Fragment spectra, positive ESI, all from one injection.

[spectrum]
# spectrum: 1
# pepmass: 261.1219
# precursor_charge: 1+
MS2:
70.0641 20 C4H8N+,
91.0535 6 C7H7+,
107.0483 61 C7H7O+,
113.0704 10 C5H9N2O+,
136.0750 50 C8H10NO+,
154.0728 17,
233.1278 5 C13H17N2O2+ (CO lost),
261.1223 100 C14H17N2O3+ (precursor)
Assignment: [M+H]+ of C14H16N2O3. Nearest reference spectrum cyclo(tyrosyl-prolyl), O=C1C(Cc2ccc(O)cc2)N=C(O)C2CCCN12; the fit is partial, so an isomer is as likely. Compound class: Carboxylic acids and derivatives. Elutes at 2.1 min.

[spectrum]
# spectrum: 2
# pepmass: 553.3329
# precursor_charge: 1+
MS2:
70.0641 32 C4H8N+,
86.0957 8 C5H12N+,
125.0699 2,
183.1484 10 C10H19N2O+,
195.0756 10 C9H11N2O3+,
212.1022 31 C9H14N3O3+,
229.1541 69 C11H21N2O3+,
267.1339 6,
309.1451 14 C15H21N2O5+,
325.1858 8 C15H25N4O4+,
343.1982 7,
553.3326 100 C26H45N6O7+ (precursor)
Assignment: C26H45N6O7+; most likely C26H44N6O7 as [M+H]+. No structure assigned. (p = 0.96). Elutes at 4.8 min.

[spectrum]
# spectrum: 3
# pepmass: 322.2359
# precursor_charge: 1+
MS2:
84.0801 5 C5H10N+,
109.0640 5 C7H9O+,
152.0702 17 C8H10NO2+,
197.1533 14 C12H21O2+,
304.2270 19 C19H30NO2+ (H2O lost),
322.2370 100 C19H32NO3+ (precursor)
Assignment: C19H32NO3+; most likely C19H31NO3 as [M+H]+. No structure assigned. (p = 0.89). Elutes at 9.3 min.

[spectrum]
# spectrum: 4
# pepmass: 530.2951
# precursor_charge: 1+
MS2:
70.0642 41 C4H8N+,
127.0862 57 C6H11N2O+,
155.0812 45 C7H11N2O2+,
229.1540 100 C11H21N2O3+,
284.1396 5 C16H18N3O2+,
302.1500 7 C16H20N3O3+,
530.2964 70 C27H40N5O6+ (precursor)
Assignment: C27H40N5O6+; most likely C27H39N5O6 as [M+H]+. No structure assigned. Likely class: Polypeptides. (p = 0.98). Elutes at 5.5 min.
Candidates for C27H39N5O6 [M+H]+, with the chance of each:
CCC(C)C(NC(=O)C1CCCN1C(=O)C(Cc1ccccc1)NC(=O)C1CCCN1C(=O)CN)C(=O)O (0.49)
CC(C)CC(NC(=O)C1CCCN1C(=O)C(Cc1ccccc1)NC(=O)C1CCCN1C(=O)CN)C(=O)O (0.21)
none of these (0.30)

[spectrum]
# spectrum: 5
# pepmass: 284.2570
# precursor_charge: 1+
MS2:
67.0536 5 C5H7+,
69.0693 3,
81.0691 16 C6H9+,
83.0849 8 C6H11+,
95.0850 24 C7H11+,
97.1009 4 C7H13+,
109.1007 10 C8H13+,
123.1166 4,
238.2527 100 C16H32N+ (CH2O2 lost),
239.2559 17,
284.2581 76 C17H34NO2+ (precursor)
Assignment: C17H34NO2+; most likely C17H33NO2 as [M+H]+. No structure assigned. (p = 0.96). Elutes at 10.5 min.
Candidates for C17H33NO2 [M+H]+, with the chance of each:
CCCCCCCCCCCC1CCCC(C(=O)O)N1 (in silico) (0.09)
CCCCCCC=CCCCCCCCC(N)C(=O)O (in silico) (0.08)
5-dodecylpyrrolidine-2-carboxylic acid, CCCCCCCCCCCCC1CCC(C(=O)O)N1 (0.08)
none of these (0.75)

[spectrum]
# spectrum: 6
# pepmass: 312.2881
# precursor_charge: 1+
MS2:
69.0689 3,
81.0687 10 C6H9+,
83.0849 7 C6H11+,
95.0847 17 C7H11+,
97.1001 5 C7H13+,
109.1005 8 C8H13+,
266.2836 100 C18H36N+ (CH2O2 lost),
312.2888 83 C19H38NO2+ (precursor)
Assignment: C19H38NO2+; most likely C19H37NO2 as [M+H]+. No structure assigned. Likely class: Carboxylic acids and derivatives. (p = 0.95). Elutes at 11.9 min.

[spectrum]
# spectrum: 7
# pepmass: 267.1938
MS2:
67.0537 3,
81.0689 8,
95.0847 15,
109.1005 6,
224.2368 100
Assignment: Unknown. Elutes at 9.8 min.

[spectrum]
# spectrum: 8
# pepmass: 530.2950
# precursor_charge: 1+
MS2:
70.0642 46 C4H8N+,
120.0803 12 C8H10N+,
127.0860 59 C6H11N2O+,
155.0810 42 C7H11N2O2+,
183.1488 5 C10H19N2O+,
229.1542 100 C11H21N2O3+,
302.1498 8 C16H20N3O3+,
376.2227 6,
530.2964 38 C27H40N5O6+ (precursor)
Assignment: C27H40N5O6+; most likely C27H39N5O6 as [M+H]+. No structure assigned. Likely class: Polypeptides. (p = 0.99). Elutes at 5.9 min.
Candidates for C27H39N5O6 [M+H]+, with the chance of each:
CCC(C)C(NC(=O)C1CCCN1C(=O)C(Cc1ccccc1)NC(=O)C1CCCN1C(=O)CN)C(=O)O (0.49)
CC(C)CC(NC(=O)C1CCCN1C(=O)C(Cc1ccccc1)NC(=O)C1CCCN1C(=O)CN)C(=O)O (0.21)
none of these (0.30)

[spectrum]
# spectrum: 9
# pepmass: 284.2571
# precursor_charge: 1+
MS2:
67.0535 4 C5H7+,
69.0690 4,
81.0690 14 C6H9+,
83.0848 7 C6H11+,
95.0849 23 C7H11+,
97.1008 4 C7H13+,
109.1004 10 C8H13+,
123.1163 4,
238.2525 100 C16H32N+ (CH2O2 lost),
239.2559 17,
284.2580 76 C17H34NO2+ (precursor)
Assignment: C17H34NO2+; most likely C17H33NO2 as [M+H]+. No structure assigned. (p = 0.96). Elutes at 10.4 min.
Candidates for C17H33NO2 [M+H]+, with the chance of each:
CCCCCCCCCCCC1CCCC(C(=O)O)N1 (in silico) (0.09)
CCCCCCC=CCCCCCCCC(N)C(=O)O (in silico) (0.08)
5-dodecylpyrrolidine-2-carboxylic acid, CCCCCCCCCCCCC1CCC(C(=O)O)N1 (0.08)
none of these (0.75)

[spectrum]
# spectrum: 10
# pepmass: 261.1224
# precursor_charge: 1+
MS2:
70.0642 21 C4H8N+ pyrrolinium (proline/pyrrolidine immonium),
91.0538 8 C7H7+ benzyl/tropylium,
98.0595 13 C5H8NO+,
107.0486 68 C7H7O+ hydroxybenzyl,
113.0704 9 C5H9N2O+,
119.0486 7 C8H7O+,
136.0753 50 C8H10NO+ tyrosine immonium,
154.0734 20,
233.1282 5 C13H17N2O2+ (CO lost),
261.1230 100 C14H17N2O3+ (precursor)
Assignment: cyclo(tyrosyl-prolyl), C14H16N2O3, [M+H]+, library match (level 2). SMILES O=C1C(Cc2ccc(O)cc2)N=C(O)C2CCCN12. Class: Organic acids and derivatives > Carboxylic acids and derivatives. Elutes at 1.8 min.

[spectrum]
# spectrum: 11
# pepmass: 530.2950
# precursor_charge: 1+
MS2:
70.0641 34 C4H8N+,
127.0858 46 C6H11N2O+,
155.0810 37 C7H11N2O2+,
183.1480 3,
229.1540 100 C11H21N2O3+,
302.1489 10 C16H20N3O3+,
530.2964 57 C27H40N5O6+ (precursor)
Assignment: C27H40N5O6+; most likely C27H39N5O6 as [M+H]+. No structure assigned. (p = 0.98). Elutes at 5.7 min.
Candidates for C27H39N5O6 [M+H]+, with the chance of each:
CCC(C)C(NC(=O)C1CCCN1C(=O)C(Cc1ccccc1)NC(=O)C1CCCN1C(=O)CN)C(=O)O (0.49)
CC(C)CC(NC(=O)C1CCCN1C(=O)C(Cc1ccccc1)NC(=O)C1CCCN1C(=O)CN)C(=O)O (0.21)
none of these (0.30)

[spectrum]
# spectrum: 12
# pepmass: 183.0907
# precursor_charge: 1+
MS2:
115.0536 17 C9H7+ (C3H4N2 lost),
142.0643 5 C10H8N+ (C2H3N lost),
168.0681 5,
183.0910 100 C12H11N2+ (precursor)
Assignment: Harman, Cc1nccc2c1[nH]c1ccccc12; C12H10N2, [M+H]+. No standard was run. (p = 0.92). Elutes at 3.6 min.
Candidates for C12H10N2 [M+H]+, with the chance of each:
Harman, Cc1nccc2c1[nH]c1ccccc12 (0.92)
none of these (0.08)

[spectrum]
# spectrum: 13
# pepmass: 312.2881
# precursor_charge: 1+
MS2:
67.0531 3,
69.0687 3,
81.0688 10 C6H9+,
83.0845 7 C6H11+,
95.0846 15 C7H11+,
97.1002 4 C7H13+,
109.1003 7 C8H13+,
266.2833 100 C18H36N+ (CH2O2 lost),
267.2865 19,
312.2887 88 C19H38NO2+ (precursor)
Assignment: C19H38NO2+; most likely C19H37NO2 as [M+H]+. No structure assigned. Likely class: Carboxylic acids and derivatives. (p = 0.96). Elutes at 11.6 min.

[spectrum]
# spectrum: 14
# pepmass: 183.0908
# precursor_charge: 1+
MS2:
115.0530 20 C9H7+ (C3H4N2 lost),
142.0640 6 C10H8N+ (C2H3N lost),
168.0674 5,
183.0909 100 C12H11N2+ (precursor)
Assignment: Harman, Cc1nccc2c1[nH]c1ccccc12; C12H10N2, [M+H]+. No standard was run. (p = 0.92). Elutes at 3.6 min.
Candidates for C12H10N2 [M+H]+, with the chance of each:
Harman, Cc1nccc2c1[nH]c1ccccc12 (0.92)
none of these (0.08)

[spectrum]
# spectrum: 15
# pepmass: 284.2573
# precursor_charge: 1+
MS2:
67.0536 4 C5H7+,
81.0690 14 C6H9+,
95.0848 21 C7H11+,
97.1005 4,
109.1005 10 C8H13+,
123.1158 4,
238.2524 100 C16H32N+ (CH2O2 lost),
284.2579 70 C17H34NO2+ (precursor)
Assignment: C17H34NO2+; most likely C17H33NO2 as [M+H]+. No structure assigned. (p = 0.95). Elutes at 10.4 min.
Candidates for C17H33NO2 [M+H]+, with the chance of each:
CCCCCCCCCCCC1CCCC(C(=O)O)N1 (in silico) (0.09)
CCCCCCC=CCCCCCCCC(N)C(=O)O (in silico) (0.08)
5-dodecylpyrrolidine-2-carboxylic acid, CCCCCCCCCCCCC1CCC(C(=O)O)N1 (0.08)
none of these (0.75)

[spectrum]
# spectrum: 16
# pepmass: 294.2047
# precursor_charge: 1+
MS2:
81.0690 6 C6H9+,
84.0797 7 C5H10N+,
96.0801 7 C6H10N+,
109.0640 6 C7H9O+,
113.0593 1 C6H9O2+,
124.0746 3 C7H10NO+,
126.0909 12 C7H12NO+,
152.0703 23 C8H10NO2+,
169.1215 19 C10H17O2+,
223.1324 13 C13H19O3+ (C4H9N lost),
247.1683 5 C16H23O2+ (CH5NO lost),
249.1839 4 C16H25O2+ (CH3NO lost),
276.1951 19 C17H26NO2+ (H2O lost),
294.2056 100 C17H28NO3+ (precursor)
Assignment: C17H28NO3+; most likely C17H27NO3 as [M+H]+. No structure assigned. (p = 0.90). Elutes at 7.7 min.

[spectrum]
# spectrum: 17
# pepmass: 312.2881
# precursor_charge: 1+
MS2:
81.0689 7 C6H9+,
83.0845 5 C6H11+,
95.0847 11 C7H11+,
97.1003 3,
109.1004 6 C8H13+,
266.2837 100 C18H36N+ (CH2O2 lost),
267.2871 20,
312.2892 96 C19H38NO2+ (precursor)
Assignment: C19H38NO2+; most likely C19H37NO2 as [M+H]+. No structure assigned. (p = 0.96). Elutes at 11.6 min.

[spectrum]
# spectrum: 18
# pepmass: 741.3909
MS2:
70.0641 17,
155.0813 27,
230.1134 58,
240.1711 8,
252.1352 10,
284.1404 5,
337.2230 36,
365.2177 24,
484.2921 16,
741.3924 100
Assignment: No annotation. Elutes at 5.5 min.

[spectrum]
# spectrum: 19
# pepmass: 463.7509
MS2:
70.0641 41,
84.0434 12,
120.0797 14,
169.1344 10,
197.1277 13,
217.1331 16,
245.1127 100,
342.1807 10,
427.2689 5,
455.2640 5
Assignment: Unknown. Elutes at 5.8 min.

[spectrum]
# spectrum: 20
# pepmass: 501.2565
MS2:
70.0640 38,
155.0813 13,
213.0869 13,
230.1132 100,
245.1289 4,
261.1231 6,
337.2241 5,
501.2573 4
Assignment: No confident match or formula. Elutes at 6.0 min.

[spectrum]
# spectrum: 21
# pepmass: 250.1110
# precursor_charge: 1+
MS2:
134.0453 45 C5H4N5+,
165.0217 15 C6H5N4S+ (C5H11N lost),
182.0485 100 C6H8N5S+ (C5H8 lost),
250.1112 77 C11H16N5S+ (precursor)
Assignment: C11H16N5S+; most likely C11H15N5S as [M+H]+. No structure assigned. (p = 0.97). Elutes at 7.2 min.
Candidates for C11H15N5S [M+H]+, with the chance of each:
N-(3-methylbut-2-enyl)-2-methylsulfanyl-7H-purin-6-amine, CSc1nc(NCC=C(C)C)c2[nH]cnc2n1 (0.34)
none of these (0.66)

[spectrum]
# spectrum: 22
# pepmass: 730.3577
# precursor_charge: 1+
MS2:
70.0641 35 C4H8N+,
84.0798 7 C5H10N+,
129.1016 12 C6H13N2O+,
147.1120 18 C6H15N2O2+,
217.1331 36 C13H17N2O+,
226.1550 17 C11H20N3O2+,
244.1652 95 C11H22N3O3+,
245.1681 14,
340.1321 14,
391.2327 5,
730.3581 100 C35H52N7O8S+ (precursor)
Assignment: C35H52N7O8S+; most likely C35H51N7O8S as [M+H]+. No structure assigned. Likely class: Carboxylic acids and derivatives. (p = 0.98). Elutes at 5.3 min.

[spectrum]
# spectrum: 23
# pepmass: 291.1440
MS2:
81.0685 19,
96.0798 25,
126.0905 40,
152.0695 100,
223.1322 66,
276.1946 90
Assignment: No annotation. Elutes at 7.7 min.

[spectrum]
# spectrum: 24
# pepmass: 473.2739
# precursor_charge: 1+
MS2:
70.0641 83 C4H8N+,
120.0802 49 C8H10N+,
126.0545 8 C6H8NO2+,
167.1181 3,
217.1331 42 C13H17N2O+,
229.1539 69 C11H21N2O3+,
245.1279 11 C14H17N2O2+,
279.1700 11 C15H23N2O3+,
376.2225 6 C20H30N3O4+ (C5H7NO lost),
473.2750 100 C25H37N4O5+ (precursor)
Assignment: C25H37N4O5+; most likely C25H36N4O5 as [M+H]+. No structure assigned. Likely class: Polypeptides. (p = 0.93). Elutes at 5.6 min.
Candidates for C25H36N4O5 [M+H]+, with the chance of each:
CCC(C)C(NC(=O)C1CCCN1C(=O)C(Cc1ccccc1)NC(=O)C1CCCN1)C(=O)O (in silico) (0.16)
CC(C)CC(NC(=O)C1CCCN1C(=O)C(Cc1ccccc1)NC(=O)C1CCCN1)C(=O)O (in silico) (0.05)
none of these (0.79)

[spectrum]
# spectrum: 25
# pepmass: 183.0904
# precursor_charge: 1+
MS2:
115.0536 19 C9H7+ (C3H4N2 lost),
129.0692 1,
142.0647 5 C10H8N+ (C2H3N lost),
156.0802 1 C11H10N+ (HCN lost),
168.0676 5,
183.0912 100 C12H11N2+ (precursor)
Assignment: Harman, Cc1nccc2c1[nH]c1ccccc12; C12H10N2, [M+H]+. No standard was run. Likely class: Harmala alkaloids. (p = 0.92). Elutes at 4.3 min.
Candidates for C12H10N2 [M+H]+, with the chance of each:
Harman, Cc1nccc2c1[nH]c1ccccc12 (0.92)
none of these (0.08)

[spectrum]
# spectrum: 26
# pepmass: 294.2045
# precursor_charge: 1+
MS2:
79.0532 2 C6H7+,
81.0690 5 C6H9+,
84.0801 6 C5H10N+,
96.0802 6 C6H10N+,
109.0641 6 C7H9O+,
126.0908 12 C7H12NO+,
152.0700 22 C8H10NO2+,
169.1218 16 C10H17O2+,
223.1325 16 C13H19O3+ (C4H9N lost),
247.1687 4 C16H23O2+ (CH5NO lost),
249.1850 5 C16H25O2+ (CH3NO lost),
251.1641 3 C15H23O3+ (C2H5N lost),
276.1955 20 C17H26NO2+ (H2O lost),
294.2057 100 C17H28NO3+ (precursor)
Assignment: Ion formula C17H28NO3+; adduct and structure open. (p = 1.00). Elutes at 7.7 min.

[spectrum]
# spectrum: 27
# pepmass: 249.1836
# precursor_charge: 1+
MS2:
81.0688 6 C6H9+,
107.0848 10 C8H11+,
119.0846 28 C9H11+,
121.1006 20 C9H13+,
133.1006 27 C10H13+,
136.1244 16,
147.1161 28 C11H15+,
161.1317 4 C12H17+ (C4H8O2 lost),
189.1631 99 C14H21+ (C2H4O2 lost),
249.1838 100 C16H25O2+ (precursor)
Assignment: Ion formula C16H25O2+; adduct and structure open. (p = 1.00). Elutes at 11.6 min.

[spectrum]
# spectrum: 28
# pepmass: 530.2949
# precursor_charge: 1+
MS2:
70.0641 33 C4H8N+,
127.0857 46 C6H11N2O+,
155.0807 35 C7H11N2O2+,
229.1541 100 C11H21N2O3+,
284.1393 4 C16H18N3O2+,
302.1491 9 C16H20N3O3+,
376.2223 7,
530.2964 59 C27H40N5O6+ (precursor)
Assignment: C27H40N5O6+; most likely C27H39N5O6 as [M+H]+. No structure assigned. Likely class: Polypeptides. (p = 0.99). Elutes at 5.7 min.
Candidates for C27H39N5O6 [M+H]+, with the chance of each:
CCC(C)C(NC(=O)C1CCCN1C(=O)C(Cc1ccccc1)NC(=O)C1CCCN1C(=O)CN)C(=O)O (0.49)
CC(C)CC(NC(=O)C1CCCN1C(=O)C(Cc1ccccc1)NC(=O)C1CCCN1C(=O)CN)C(=O)O (0.21)
none of these (0.30)

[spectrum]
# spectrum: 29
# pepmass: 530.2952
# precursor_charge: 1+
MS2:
70.0643 48 C4H8N+,
127.0861 58 C6H11N2O+,
155.0815 45 C7H11N2O2+,
229.1547 100 C11H21N2O3+,
284.1400 5,
302.1500 6 C16H20N3O3+,
376.2230 5,
530.2978 48 C27H40N5O6+ (precursor)
Assignment: C27H40N5O6+; most likely C27H39N5O6 as [M+H]+. No structure assigned. Likely class: Polypeptides. (p = 0.99). Elutes at 5.7 min.
Candidates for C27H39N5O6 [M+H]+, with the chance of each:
CCC(C)C(NC(=O)C1CCCN1C(=O)C(Cc1ccccc1)NC(=O)C1CCCN1C(=O)CN)C(=O)O (0.49)
CC(C)CC(NC(=O)C1CCCN1C(=O)C(Cc1ccccc1)NC(=O)C1CCCN1C(=O)CN)C(=O)O (0.21)
none of these (0.30)

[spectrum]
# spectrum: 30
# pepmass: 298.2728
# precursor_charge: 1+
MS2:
67.0529 3,
81.0691 9 C6H9+,
95.0849 16 C7H11+,
109.1005 7 C8H13+,
252.2686 100 C17H34N+ (CH2O2 lost),
298.2737 71 C18H36NO2+ (precursor)
Assignment: C18H36NO2+; most likely C18H35NO2 as [M+H]+. No structure assigned. (p = 0.94). Elutes at 11.0 min.
Candidates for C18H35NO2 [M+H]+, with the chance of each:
2-aminooctadec-9-enoic acid, CCCCCCCCC=CCCCCCCC(N)C(=O)O (0.41)
6-dodecylpiperidine-2-carboxylic acid, CCCCCCCCCCCCC1CCCC(C(=O)O)N1 (0.06)
none of these (0.53)

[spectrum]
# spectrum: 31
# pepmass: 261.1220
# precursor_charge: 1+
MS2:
70.0642 21 C4H8N+ pyrrolinium (proline/pyrrolidine immonium),
91.0535 7 C7H7+ benzyl/tropylium,
98.0593 15 C5H8NO+,
107.0485 61 C7H7O+ hydroxybenzyl,
113.0703 10 C5H9N2O+,
119.0486 8 C8H7O+,
136.0751 55 C8H10NO+ tyrosine immonium,
154.0730 18,
233.1285 5 C13H17N2O2+ (CO lost),
261.1232 100 C14H17N2O3+ (precursor)
Assignment: [M+H]+ of cyclo(tyrosyl-prolyl) (C14H16N2O3); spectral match. O=C1C(Cc2ccc(O)cc2)N=C(O)C2CCCN12. Elutes at 2.0 min.

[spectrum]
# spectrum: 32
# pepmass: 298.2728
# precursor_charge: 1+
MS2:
81.0690 10 C6H9+,
83.0848 6 C6H11+,
95.0848 14 C7H11+,
97.1006 3,
109.1004 6 C8H13+,
252.2682 100 C17H34N+ (CH2O2 lost),
253.2718 18,
298.2736 70 C18H36NO2+ (precursor)
Assignment: C18H36NO2+; most likely C18H35NO2 as [M+H]+. No structure assigned. (p = 0.95). Elutes at 11.0 min.
Candidates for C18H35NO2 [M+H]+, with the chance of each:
2-aminooctadec-9-enoic acid, CCCCCCCCC=CCCCCCCC(N)C(=O)O (0.41)
6-dodecylpiperidine-2-carboxylic acid, CCCCCCCCCCCCC1CCCC(C(=O)O)N1 (0.06)
none of these (0.53)

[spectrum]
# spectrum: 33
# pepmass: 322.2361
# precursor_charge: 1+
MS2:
81.0693 8 C6H9+,
84.0799 9 C5H10N+,
96.0800 6 C6H10N+,
109.0638 7 C7H9O+,
126.0910 15 C7H12NO+,
152.0702 28 C8H10NO2+,
168.1012 10 C9H14NO2+,
197.1531 17 C12H21O2+,
251.1641 6 C15H23O3+ (C4H9N lost),
275.1996 5 C18H27O2+ (CH5NO lost),
277.2148 5 C18H29O2+ (CH3NO lost),
279.1947 3 C17H27O3+ (C2H5N lost),
304.2269 21 C19H30NO2+ (H2O lost),
322.2370 100 C19H32NO3+ (precursor)
Assignment: C19H32NO3+; most likely C19H31NO3 as [M+H]+. No structure assigned. (p = 0.73). Elutes at 9.3 min.

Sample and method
Organism: Burkholderia multivorans
MS platform: impact II
Preparation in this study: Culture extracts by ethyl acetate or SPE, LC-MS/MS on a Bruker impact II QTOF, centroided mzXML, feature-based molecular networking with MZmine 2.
Extract: ethyl acetate
Time: 48 h
Medium: LB
Strain: ATCC17616
Title: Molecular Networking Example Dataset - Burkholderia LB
Keywords: Burkholderia, ornibactin
